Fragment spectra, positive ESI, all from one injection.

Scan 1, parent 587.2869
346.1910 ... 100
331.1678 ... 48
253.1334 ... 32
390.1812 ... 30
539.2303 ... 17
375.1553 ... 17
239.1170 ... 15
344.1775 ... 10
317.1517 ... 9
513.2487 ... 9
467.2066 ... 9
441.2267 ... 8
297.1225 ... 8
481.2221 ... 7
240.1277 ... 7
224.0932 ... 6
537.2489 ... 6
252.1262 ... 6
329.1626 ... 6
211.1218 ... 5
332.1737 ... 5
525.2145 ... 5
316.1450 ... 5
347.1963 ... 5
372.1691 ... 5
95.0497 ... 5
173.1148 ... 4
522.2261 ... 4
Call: Ion C33H39N4O6+, likely [M+H]+ of C33H38N4O6; structure open. Class: Tetrapyrroles and derivatives. Confidence 0.91. RT 238 s.
Candidates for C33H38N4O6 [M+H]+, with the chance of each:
CCC1=C(C)C(=Cc2[nH]c(C=C3N=C(C=C4NC(=O)C(C)=C4CC)C(C)=C3CCC(=O)O)c(CCC(=O)O)c2C)NC1=O, p=7%
CCC1=C(C)C(=O)NC1=CC1=NC(=Cc2[nH]c(C=C3NC(=O)C(C)=C3CC)c(C)c2CCC(=O)O)C(CCC(=O)O)=C1C, p=5%
none of these, p=88%
Assigned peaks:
m/z 95.0497 C6H7O+
m/z 211.1218 C14H15N2+
m/z 239.1170 C15H15N2O+
m/z 253.1334 C16H17N2O+
m/z 297.1225 C17H17N2O3+
m/z 317.1517 C22H21O2+
m/z 329.1626 C22H21N2O+
m/z 331.1678 C23H23O2+
m/z 346.1910 C22H24N3O+
m/z 372.1691 C23H22N3O2+
m/z 441.2267 C27H29N4O2+
m/z 467.2066 C28H27N4O3+
m/z 481.2221 C29H29N4O3+
m/z 513.2487 C30H33N4O4+ (loss of C3H6O2)
m/z 525.2145 C30H29N4O5+ (loss of C3H10O)
m/z 537.2489 C32H33N4O4+ (loss of CH6O2)
m/z 539.2303 C31H31N4O5+ (loss of C2H8O)

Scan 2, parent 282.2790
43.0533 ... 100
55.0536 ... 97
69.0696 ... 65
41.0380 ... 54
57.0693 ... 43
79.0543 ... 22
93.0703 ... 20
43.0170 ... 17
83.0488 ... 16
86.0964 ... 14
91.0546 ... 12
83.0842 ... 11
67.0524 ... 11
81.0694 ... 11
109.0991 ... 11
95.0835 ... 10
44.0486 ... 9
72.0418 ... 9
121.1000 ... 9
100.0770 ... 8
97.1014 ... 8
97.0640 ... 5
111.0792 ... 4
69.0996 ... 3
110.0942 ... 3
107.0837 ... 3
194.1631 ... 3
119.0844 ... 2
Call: Ion C18H36NO+, likely [M+H]+ of C18H35NO; structure open. Confidence 0.94. RT 274 s.
Assigned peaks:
m/z 41.0380 C3H5+
m/z 43.0170 C2H3O+
m/z 43.0533 C3H7+
m/z 44.0486 C2H6N+
m/z 55.0536 C4H7+
m/z 57.0693 C4H9+
m/z 69.0696 C5H9+
m/z 79.0543 C6H7+
m/z 81.0694 C6H9+
m/z 83.0488 C5H7O+
m/z 83.0842 C6H11+
m/z 86.0964 C5H12N+
m/z 91.0546 C7H7+
m/z 93.0703 C7H9+
m/z 97.0640 C6H9O+
m/z 97.1014 C7H13+
m/z 111.0792 C7H11O+
m/z 121.1000 C9H13+

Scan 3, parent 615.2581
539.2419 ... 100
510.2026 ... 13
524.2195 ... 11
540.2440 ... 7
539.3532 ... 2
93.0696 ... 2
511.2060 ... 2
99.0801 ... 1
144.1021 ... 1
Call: No confident match or formula. RT 294 s.

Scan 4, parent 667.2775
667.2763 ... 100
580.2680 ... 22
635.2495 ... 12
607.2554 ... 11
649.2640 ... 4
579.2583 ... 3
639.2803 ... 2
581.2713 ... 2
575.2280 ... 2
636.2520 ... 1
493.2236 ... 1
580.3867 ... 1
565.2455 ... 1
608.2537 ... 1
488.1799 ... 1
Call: Ion C37H39N4O8+, likely [M+H]+ of C37H38N4O8; structure open. Class: Tetrapyrroles and derivatives. Confidence 0.97. RT 305 s.
Assigned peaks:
m/z 575.2280 C34H31N4O5+ (loss of C3H8O3)
m/z 579.2583 C34H35N4O5+ (loss of C3H4O3)
m/z 580.2680 C36H38NO6+ (loss of CHN3O2)
m/z 607.2554 C35H35N4O6+ (loss of C2H4O2)
m/z 635.2495 C36H35N4O7+ (loss of CH4O)
m/z 639.2803 C36H39N4O7+ (loss of CO)
m/z 649.2640 C37H37N4O7+ (loss of H2O)
m/z 667.2763 C37H39N4O8+ (precursor)

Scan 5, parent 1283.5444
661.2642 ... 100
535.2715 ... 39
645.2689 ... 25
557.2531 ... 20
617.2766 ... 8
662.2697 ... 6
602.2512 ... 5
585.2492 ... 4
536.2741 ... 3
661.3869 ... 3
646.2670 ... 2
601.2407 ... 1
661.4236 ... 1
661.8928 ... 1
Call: Unknown. RT 325 s.

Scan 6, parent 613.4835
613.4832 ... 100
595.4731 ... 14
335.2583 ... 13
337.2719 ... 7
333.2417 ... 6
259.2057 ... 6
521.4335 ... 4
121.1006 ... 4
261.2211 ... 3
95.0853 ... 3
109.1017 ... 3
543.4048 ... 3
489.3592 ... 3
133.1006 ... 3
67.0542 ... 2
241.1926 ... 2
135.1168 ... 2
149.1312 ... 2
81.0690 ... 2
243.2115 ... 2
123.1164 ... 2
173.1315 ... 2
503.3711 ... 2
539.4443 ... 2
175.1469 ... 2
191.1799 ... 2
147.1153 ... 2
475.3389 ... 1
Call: Ion formula probably C39H65O5+. RT 336 s.
Assigned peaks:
m/z 67.0542 C5H7+
m/z 81.0690 C6H9+
m/z 95.0853 C7H11+
m/z 109.1017 C8H13+
m/z 121.1006 C9H13+
m/z 123.1164 C9H15+
m/z 133.1006 C10H13+
m/z 135.1168 C10H15+
m/z 147.1153 C11H15+
m/z 149.1312 C11H17+
m/z 173.1315 C13H17+
m/z 175.1469 C13H19+
m/z 191.1799 C14H23+
m/z 241.1926 C18H25+
m/z 243.2115 C18H27+
m/z 259.2057 C18H27O+
m/z 261.2211 C18H29O+
m/z 333.2417 C21H33O3+
m/z 335.2583 C21H35O3+
m/z 337.2719 C21H37O3+
m/z 475.3389 C29H47O5+
m/z 489.3592 C30H49O5+
m/z 503.3711 C31H51O5+
m/z 521.4335 C36H57O2+ (loss of C3H8O3)
m/z 539.4443 C36H59O3+ (loss of C3H6O2)
m/z 543.4048 C34H55O5+ (loss of C5H10)
m/z 595.4731 C39H63O4+ (loss of H2O)
m/z 613.4832 C39H65O5+ (precursor)

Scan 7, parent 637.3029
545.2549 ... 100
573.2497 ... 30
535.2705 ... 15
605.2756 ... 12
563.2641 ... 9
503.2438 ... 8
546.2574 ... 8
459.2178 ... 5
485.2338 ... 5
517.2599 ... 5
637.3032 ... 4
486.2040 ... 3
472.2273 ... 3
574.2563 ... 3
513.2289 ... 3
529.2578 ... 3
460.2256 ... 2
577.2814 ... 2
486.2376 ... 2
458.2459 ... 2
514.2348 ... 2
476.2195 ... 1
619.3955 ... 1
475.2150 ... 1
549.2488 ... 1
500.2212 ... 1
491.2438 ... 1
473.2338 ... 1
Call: Ion C37H41N4O6+, likely [M+H]+ of C37H40N4O6; structure open. Class: Tetrapyrroles and derivatives. Confidence 0.97. RT 351 s.
Candidates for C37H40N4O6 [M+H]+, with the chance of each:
C=Cc1c(C)c2cc3nc(c(CC(=O)OC)c4nc(cc5[nH]c(cc1[nH]2)c(C)c5CC)C(C)=C4C(=O)OC)C(=CCC(=O)OC)C3C, p=26%
C=Cc1c(C)c2cc3nc(c(CCC(=O)OC)c4nc(cc5[nH]c(cc1[nH]2)c(C)c5CC)C(C)=C4C(=O)OC)C(CCC(=O)O)=C3C, p=3%
none of these, p=71%
Assigned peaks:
m/z 535.2705 C33H35N4O3+
m/z 545.2549 C34H33N4O3+ (loss of C3H8O3)
m/z 563.2641 C34H35N4O4+ (loss of C3H6O2)
m/z 573.2497 C35H33N4O4+ (loss of C2H8O2)
m/z 605.2756 C36H37N4O5+ (loss of CH4O)
m/z 637.3032 C37H41N4O6+ (precursor)

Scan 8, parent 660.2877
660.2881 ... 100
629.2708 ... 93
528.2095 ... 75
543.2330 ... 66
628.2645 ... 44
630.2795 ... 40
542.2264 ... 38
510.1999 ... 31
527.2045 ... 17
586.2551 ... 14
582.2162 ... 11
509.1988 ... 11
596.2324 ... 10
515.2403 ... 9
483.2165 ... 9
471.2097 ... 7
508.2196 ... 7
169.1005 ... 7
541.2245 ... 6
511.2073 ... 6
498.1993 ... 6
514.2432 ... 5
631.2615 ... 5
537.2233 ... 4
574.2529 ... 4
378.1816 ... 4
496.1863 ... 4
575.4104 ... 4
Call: No confident match or formula. RT 353 s.

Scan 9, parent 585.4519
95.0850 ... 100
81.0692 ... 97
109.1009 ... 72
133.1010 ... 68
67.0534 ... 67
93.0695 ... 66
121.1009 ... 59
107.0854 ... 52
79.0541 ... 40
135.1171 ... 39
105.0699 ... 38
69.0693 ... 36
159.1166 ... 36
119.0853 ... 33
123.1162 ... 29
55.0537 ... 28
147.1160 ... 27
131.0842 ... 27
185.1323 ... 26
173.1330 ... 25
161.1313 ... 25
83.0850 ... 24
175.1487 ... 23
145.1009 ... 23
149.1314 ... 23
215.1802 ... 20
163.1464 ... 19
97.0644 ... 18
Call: Ion formula C37H61O5+; adduct and structure open. Confidence 0.96. RT 357 s.
Assigned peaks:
m/z 55.0537 C4H7+
m/z 67.0534 C5H7+
m/z 69.0693 C5H9+
m/z 79.0541 C6H7+
m/z 81.0692 C6H9+
m/z 83.0850 C6H11+
m/z 93.0695 C7H9+
m/z 95.0850 C7H11+
m/z 97.0644 C6H9O+
m/z 105.0699 C8H9+
m/z 107.0854 C8H11+
m/z 109.1009 C8H13+
m/z 119.0853 C9H11+
m/z 121.1009 C9H13+
m/z 123.1162 C9H15+
m/z 131.0842 C10H11+
m/z 133.1010 C10H13+
m/z 135.1171 C10H15+
m/z 145.1009 C11H13+
m/z 147.1160 C11H15+
m/z 149.1314 C11H17+
m/z 159.1166 C12H15+
m/z 161.1313 C12H17+
m/z 163.1464 C12H19+
m/z 173.1330 C13H17+
m/z 175.1487 C13H19+
m/z 185.1323 C14H17+
m/z 215.1802 C16H23+

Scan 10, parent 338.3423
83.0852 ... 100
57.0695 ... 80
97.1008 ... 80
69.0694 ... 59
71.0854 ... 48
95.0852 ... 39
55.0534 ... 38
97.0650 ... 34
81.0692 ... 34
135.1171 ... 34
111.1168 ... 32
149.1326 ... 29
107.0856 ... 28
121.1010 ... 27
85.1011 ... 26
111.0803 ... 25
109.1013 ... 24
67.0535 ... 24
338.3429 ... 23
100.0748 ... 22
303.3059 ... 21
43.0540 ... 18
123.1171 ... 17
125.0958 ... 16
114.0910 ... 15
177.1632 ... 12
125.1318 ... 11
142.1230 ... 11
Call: Ion formula C22H44NO+; adduct and structure open. Class: Fatty Acyls. Confidence 1.00. RT 360 s.
Assigned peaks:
m/z 43.0540 C3H7+
m/z 55.0534 C4H7+
m/z 57.0695 C4H9+
m/z 67.0535 C5H7+
m/z 69.0694 C5H9+
m/z 71.0854 C5H11+
m/z 81.0692 C6H9+
m/z 83.0852 C6H11+
m/z 85.1011 C6H13+
m/z 95.0852 C7H11+
m/z 97.0650 C6H9O+
m/z 97.1008 C7H13+
m/z 100.0748 C5H10NO+
m/z 107.0856 C8H11+
m/z 109.1013 C8H13+
m/z 111.0803 C7H11O+
m/z 111.1168 C8H15+
m/z 114.0910 C6H12NO+
m/z 121.1010 C9H13+
m/z 123.1171 C9H15+
m/z 125.0958 C8H13O+
m/z 125.1318 C9H17+
m/z 135.1171 C10H15+
m/z 142.1230 C8H16NO+
m/z 149.1326 C11H17+
m/z 177.1632 C13H21+
m/z 338.3429 C22H44NO+ (precursor)

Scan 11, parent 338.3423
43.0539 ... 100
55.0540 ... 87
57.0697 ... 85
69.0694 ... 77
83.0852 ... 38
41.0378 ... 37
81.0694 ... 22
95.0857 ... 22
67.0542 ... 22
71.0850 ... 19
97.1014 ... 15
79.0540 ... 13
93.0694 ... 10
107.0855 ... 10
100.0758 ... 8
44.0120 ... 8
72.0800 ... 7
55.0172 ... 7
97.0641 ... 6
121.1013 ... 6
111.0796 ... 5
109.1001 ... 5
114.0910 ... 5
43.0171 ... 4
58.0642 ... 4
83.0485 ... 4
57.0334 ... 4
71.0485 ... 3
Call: Ion formula C22H44NO+; adduct and structure open. Class: Fatty Acyls. Confidence 1.00. RT 362 s.
Assigned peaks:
m/z 41.0378 C3H5+
m/z 43.0171 C2H3O+
m/z 43.0539 C3H7+
m/z 44.0120 CH2NO+
m/z 55.0172 C3H3O+
m/z 55.0540 C4H7+
m/z 57.0697 C4H9+
m/z 58.0642 C3H8N+
m/z 67.0542 C5H7+
m/z 69.0694 C5H9+
m/z 71.0850 C5H11+
m/z 72.0800 C4H10N+
m/z 79.0540 C6H7+
m/z 81.0694 C6H9+
m/z 83.0485 C5H7O+
m/z 83.0852 C6H11+
m/z 93.0694 C7H9+
m/z 95.0857 C7H11+
m/z 97.0641 C6H9O+
m/z 97.1014 C7H13+
m/z 100.0758 C5H10NO+
m/z 107.0855 C8H11+
m/z 109.1001 C8H13+
m/z 111.0796 C7H11O+
m/z 114.0910 C6H12NO+
m/z 121.1013 C9H13+

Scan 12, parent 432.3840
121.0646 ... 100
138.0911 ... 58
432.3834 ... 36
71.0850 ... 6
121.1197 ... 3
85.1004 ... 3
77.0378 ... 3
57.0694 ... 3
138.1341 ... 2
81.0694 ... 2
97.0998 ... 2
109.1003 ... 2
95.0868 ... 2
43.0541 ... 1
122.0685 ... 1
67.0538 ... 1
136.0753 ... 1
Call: Level 2: C28H49NO2 | [M+H]+ | CCCCCCCCCCCCCCCCCCCC(=O)NCCc1ccc(O)cc1 Chain isomers are possible. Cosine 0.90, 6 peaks. RT 363 s.
Assigned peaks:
m/z 57.0694 C4H9+
m/z 67.0538 C5H7+
m/z 71.0850 C5H11+
m/z 81.0694 C6H9+
m/z 85.1004 C6H13+
m/z 121.0646 C8H9O+
m/z 138.0911 C8H12NO+
m/z 432.3834 C28H50NO2+ (precursor)

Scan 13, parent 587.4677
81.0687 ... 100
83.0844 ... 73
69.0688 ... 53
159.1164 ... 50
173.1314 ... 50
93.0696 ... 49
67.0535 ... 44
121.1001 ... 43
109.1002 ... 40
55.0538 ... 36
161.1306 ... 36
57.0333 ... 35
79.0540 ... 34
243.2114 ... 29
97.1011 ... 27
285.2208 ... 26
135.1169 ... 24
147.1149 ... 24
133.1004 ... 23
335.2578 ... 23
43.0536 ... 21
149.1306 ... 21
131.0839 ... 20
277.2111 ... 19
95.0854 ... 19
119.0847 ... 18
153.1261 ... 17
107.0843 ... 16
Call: Ion formula probably C37H63O5+. Confidence 0.90. RT 379 s.
Assigned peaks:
m/z 43.0536 C3H7+
m/z 55.0538 C4H7+
m/z 57.0333 C3H5O+
m/z 67.0535 C5H7+
m/z 69.0688 C5H9+
m/z 79.0540 C6H7+
m/z 81.0687 C6H9+
m/z 83.0844 C6H11+
m/z 93.0696 C7H9+
m/z 95.0854 C7H11+
m/z 97.1011 C7H13+
m/z 107.0843 C8H11+
m/z 109.1002 C8H13+
m/z 119.0847 C9H11+
m/z 121.1001 C9H13+
m/z 131.0839 C10H11+
m/z 133.1004 C10H13+
m/z 135.1169 C10H15+
m/z 153.1261 C10H17O+
m/z 159.1164 C12H15+
m/z 173.1314 C13H17+
m/z 243.2114 C18H27+
m/z 285.2208 C20H29O+
m/z 335.2578 C21H35O3+

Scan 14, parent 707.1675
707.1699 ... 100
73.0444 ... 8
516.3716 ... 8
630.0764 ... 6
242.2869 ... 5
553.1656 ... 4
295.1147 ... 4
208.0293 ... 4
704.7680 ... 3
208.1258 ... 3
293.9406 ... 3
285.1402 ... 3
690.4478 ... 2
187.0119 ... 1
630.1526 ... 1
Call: No annotation. RT 389 s.

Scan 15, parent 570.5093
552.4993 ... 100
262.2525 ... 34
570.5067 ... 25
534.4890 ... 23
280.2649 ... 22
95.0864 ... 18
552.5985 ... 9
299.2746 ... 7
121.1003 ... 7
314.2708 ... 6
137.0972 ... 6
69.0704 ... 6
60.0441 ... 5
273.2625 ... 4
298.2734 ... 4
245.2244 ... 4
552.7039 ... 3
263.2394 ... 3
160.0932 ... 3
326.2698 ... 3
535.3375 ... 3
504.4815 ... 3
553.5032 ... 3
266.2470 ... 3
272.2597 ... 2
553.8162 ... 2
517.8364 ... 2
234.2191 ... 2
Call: Ion C34H68NO5+, likely [M+H]+ of C34H67NO5; structure open. Confidence 0.95. RT 401 s.
Assigned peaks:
m/z 60.0441 C2H6NO+
m/z 69.0704 C5H9+
m/z 121.1003 C9H13+
m/z 262.2525 C18H32N+
m/z 534.4890 C34H64NO3+ (loss of 2 H2O)
m/z 552.4993 C34H66NO4+ (loss of H2O)
m/z 570.5067 C34H68NO5+ (precursor)

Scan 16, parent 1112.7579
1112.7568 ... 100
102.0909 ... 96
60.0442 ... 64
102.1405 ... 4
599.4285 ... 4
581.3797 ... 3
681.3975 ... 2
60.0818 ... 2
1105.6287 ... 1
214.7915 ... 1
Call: No confident match or formula. RT 411 s.

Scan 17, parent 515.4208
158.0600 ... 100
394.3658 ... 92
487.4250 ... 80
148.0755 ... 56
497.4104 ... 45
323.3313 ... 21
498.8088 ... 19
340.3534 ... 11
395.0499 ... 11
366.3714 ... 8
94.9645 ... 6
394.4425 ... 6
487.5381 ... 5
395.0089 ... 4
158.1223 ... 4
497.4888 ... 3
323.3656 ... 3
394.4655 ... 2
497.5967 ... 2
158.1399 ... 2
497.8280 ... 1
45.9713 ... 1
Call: Ion C32H55N2O3+, likely [M+H]+ of C32H54N2O3; structure open. Confidence 0.95. RT 411 s.
Candidates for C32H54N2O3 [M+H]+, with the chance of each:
CCCCCCCCCCCCCCCCCCCCCC(=O)NCCc1c[nH]c2ccc(O)c(O)c12 (in silico), p=15%
CCCCCCCCCCCCCCCCCCCCCC(=O)NCCc1c[nH]c2cc(O)c(O)cc12 (in silico), p=5%
none of these, p=80%
Assigned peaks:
m/z 148.0755 C9H10NO+
m/z 158.0600 C10H8NO+
m/z 323.3313 C22H43O+
m/z 366.3714 C24H48NO+
m/z 394.3658 C25H48NO2+
m/z 487.4250 C31H55N2O2+ (loss of CO)
m/z 497.4104 C32H53N2O2+ (loss of H2O)

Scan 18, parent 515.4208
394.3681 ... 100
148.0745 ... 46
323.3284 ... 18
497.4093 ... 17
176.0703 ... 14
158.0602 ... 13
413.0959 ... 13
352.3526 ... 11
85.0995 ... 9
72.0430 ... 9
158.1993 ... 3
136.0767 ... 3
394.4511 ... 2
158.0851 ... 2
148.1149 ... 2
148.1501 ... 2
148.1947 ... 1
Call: Ion C32H55N2O3+, likely [M+H]+ of C32H54N2O3; structure open. Confidence 0.95. RT 413 s.
Assigned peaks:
m/z 72.0430 C3H6NO+
m/z 148.0745 C9H10NO+
m/z 158.0602 C10H8NO+
m/z 176.0703 C10H10NO2+
m/z 323.3284 C22H43O+
m/z 394.3681 C25H48NO2+
m/z 497.4093 C32H53N2O2+ (loss of H2O)

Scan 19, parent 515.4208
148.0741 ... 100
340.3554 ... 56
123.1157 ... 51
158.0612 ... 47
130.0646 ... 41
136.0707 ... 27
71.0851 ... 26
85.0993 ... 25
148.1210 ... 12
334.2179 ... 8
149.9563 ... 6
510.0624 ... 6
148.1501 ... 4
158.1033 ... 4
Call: Ion C32H55N2O3+, likely [M+H]+ of C32H54N2O3; structure open. Confidence 0.92. RT 413 s.
Assigned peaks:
m/z 71.0851 C5H11+
m/z 123.1157 C9H15+
m/z 130.0646 C9H8N+
m/z 148.0741 C9H10NO+
m/z 340.3554 C22H46NO+

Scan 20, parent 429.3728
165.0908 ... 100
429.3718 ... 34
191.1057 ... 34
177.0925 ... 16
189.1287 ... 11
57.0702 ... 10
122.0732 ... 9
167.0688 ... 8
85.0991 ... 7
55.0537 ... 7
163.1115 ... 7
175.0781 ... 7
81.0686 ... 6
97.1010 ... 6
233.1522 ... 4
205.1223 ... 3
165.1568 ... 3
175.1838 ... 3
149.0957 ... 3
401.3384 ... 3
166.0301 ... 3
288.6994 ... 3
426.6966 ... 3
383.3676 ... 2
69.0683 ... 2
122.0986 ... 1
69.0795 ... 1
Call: Ion formula C29H49O2+; adduct and structure open. Confidence 0.93. RT 415 s.
Candidates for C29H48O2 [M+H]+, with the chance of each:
Cc1c(C)c2c(c(C)c1O)CCC(C)(C=CCC(C)CCCC(C)CCCC(C)C)O2, p=30%
Cc1c(C)c2c(c(C)c1O)CCC(C)(CCCC(C)CCCC(C)CCC1CC1C)O2, p=3%
none of these, p=67%
Assigned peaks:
m/z 55.0537 C4H7+
m/z 57.0702 C4H9+
m/z 81.0686 C6H9+
m/z 97.1010 C7H13+
m/z 163.1115 C11H15O+
m/z 165.0908 C10H13O2+
m/z 191.1057 C12H15O2+
m/z 429.3718 C29H49O2+ (precursor)

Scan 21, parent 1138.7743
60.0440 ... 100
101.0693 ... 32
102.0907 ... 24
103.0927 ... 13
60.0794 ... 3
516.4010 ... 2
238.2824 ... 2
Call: No confident match or formula. RT 421 s.

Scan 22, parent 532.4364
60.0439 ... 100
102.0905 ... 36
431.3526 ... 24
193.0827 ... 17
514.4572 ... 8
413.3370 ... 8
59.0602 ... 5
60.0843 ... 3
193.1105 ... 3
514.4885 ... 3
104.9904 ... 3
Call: Unknown. RT 421 s.

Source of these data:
Source: Thapsia garganica
Preparation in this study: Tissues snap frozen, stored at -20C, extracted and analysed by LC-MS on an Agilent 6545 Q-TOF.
Project: Thapsia Chemical Defense
